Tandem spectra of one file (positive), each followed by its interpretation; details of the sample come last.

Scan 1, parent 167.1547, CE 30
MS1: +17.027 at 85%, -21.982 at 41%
(59.9334 1%)
(64.9640 1%)
(81.0140 1%)
(125.1080 9%) <C7H13N2+ (loss of C3H6)>
(138.1154 1%)
(139.1236 1%) <C8H15N2+ (loss of C2H4)>
(146.9099 1%)
(167.1548 100%) <C10H19N2+ precursor>
Annotation: The ion is C10H19N2+. Estimated probability 0.99. RT = 824 s

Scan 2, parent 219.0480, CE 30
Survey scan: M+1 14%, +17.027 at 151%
(53.0390 17%) <C4H5+ (loss of C8H6O2S)>
(77.0389 7%) <C6H5+ (loss of C6H6O2S)>
(82.9451 4%)
(95.0494 62%) <C6H7O+ (loss of C6H4OS)>
(105.0450 21%)
(141.0009 96%) <C6H5O2S+ (loss of C6H6)>
(219.0480 100%) <C12H11O2S+ precursor>
Annotation: Likely formula C12H10O2S ([M+H]+, ion C12H11O2S+). Estimated probability 1.00. RT = 824 s.
Ranked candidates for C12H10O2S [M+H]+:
  Diphenylsulfone, O=S(=O)(c1ccccc1)c1ccccc1 47%
  something else 53%

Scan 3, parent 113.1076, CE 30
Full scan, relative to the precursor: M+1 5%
(56.0498 4%) <C3H6N+ (loss of C3H7N)>
(58.0655 10%) <C3H8N+ (loss of C3H5N)>
(70.0653 100%) <C4H8N+ (loss of C2H5N)>
(72.0810 4%)
(83.0857 2%)
(96.0810 75%) <C6H10N+ (loss of NH3)>
(113.1075 45%) <C6H13N2+ precursor>
Annotation: The ion is C6H13N2+. Estimated probability 1.00. RT = 825 s

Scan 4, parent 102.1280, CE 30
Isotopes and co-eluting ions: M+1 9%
(58.0655 6%) <C3H8N+ (loss of C3H8)>
(60.0811 16%) <C3H10N+ (loss of C3H6)>
(74.0602 2%)
(74.0966 15%) <C4H12N+ (loss of C2H4)>
(102.1280 100%) <C6H16N+ precursor>
Annotation: The ion is C6H16N+. Estimated probability 1.00. RT = 826 s

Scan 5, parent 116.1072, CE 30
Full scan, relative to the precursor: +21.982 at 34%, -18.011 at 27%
(70.0656 10%) <C4H8N+ (loss of C2H6O)>
(72.0811 100%) <C4H10N+ (loss of C2H4O)>
(74.0966 37%) <C4H12N+ (loss of C2H2O)>
(81.0697 13%) <C6H9+ (loss of H2O + NH3)>
(94.9727 8%)
(98.0967 48%) <C6H12N+ (loss of H2O)>
(116.1071 16%) <C6H14NO+ precursor>
Annotation: The ion is C6H14NO+. Estimated probability 1.00. RT = 826 s

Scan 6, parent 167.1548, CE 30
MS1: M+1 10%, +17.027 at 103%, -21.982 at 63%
(124.1129 1%) <C8H14N+ (loss of C2H5N)>
(125.1075 10%) <C7H13N2+ (loss of C3H6)>
(139.1228 2%) <C8H15N2+ (loss of C2H4)>
(152.1318 1%)
(167.1548 100%) <C10H19N2+ precursor>
Annotation: The ion is C10H19N2+. Estimated probability 1.00. RT = 827 s

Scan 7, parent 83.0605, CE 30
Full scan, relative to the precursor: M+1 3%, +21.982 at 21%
(55.0546 1%)
(56.0499 2%) <C3H6N+ (loss of HCN)>
(83.0606 100%) <C4H7N2+ precursor>
Annotation: Likely formula C4H6N2 ([M+H]+, ion C4H7N2+). Estimated probability 0.93. RT = 827 s.
Ranked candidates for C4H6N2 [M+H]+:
  Fomepizole, Cc1cn[nH]c1 35%
  4-methylimidazole, Cc1cnc[nH]1 5%
  N-methylpyrazole, Cn1cccn1 4%
  5-methyl-1H-pyrazole, Cc1ccn[nH]1 3%
  1-Methylimidazole, Cn1ccnc1 3%
  something else 50%

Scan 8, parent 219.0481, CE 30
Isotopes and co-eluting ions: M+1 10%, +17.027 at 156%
(53.0390 17%) <C4H5+ (loss of C8H6O2S)>
(77.0390 3%)
(95.0494 80%) <C6H7O+ (loss of C6H4OS)>
(105.0449 25%)
(141.0009 100%) <C6H5O2S+ (loss of C6H6)>
(197.1575 10%)
(219.0481 100%) <C12H11O2S+ precursor>
Annotation: Likely formula C12H10O2S ([M+H]+, ion C12H11O2S+). Estimated probability 1.00. RT = 828 s.
Ranked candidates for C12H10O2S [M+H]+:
  Diphenylsulfone, O=S(=O)(c1ccccc1)c1ccccc1 47%
  something else 53%

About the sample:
Species: Homo sapiens
Instrument: Thermo Q Exactive Plus Orbitrap
Material: jejunum lumen supernatant
Method: HILIC, positive mode
Time: time point 13
Sample: factor: Time point 13
Title: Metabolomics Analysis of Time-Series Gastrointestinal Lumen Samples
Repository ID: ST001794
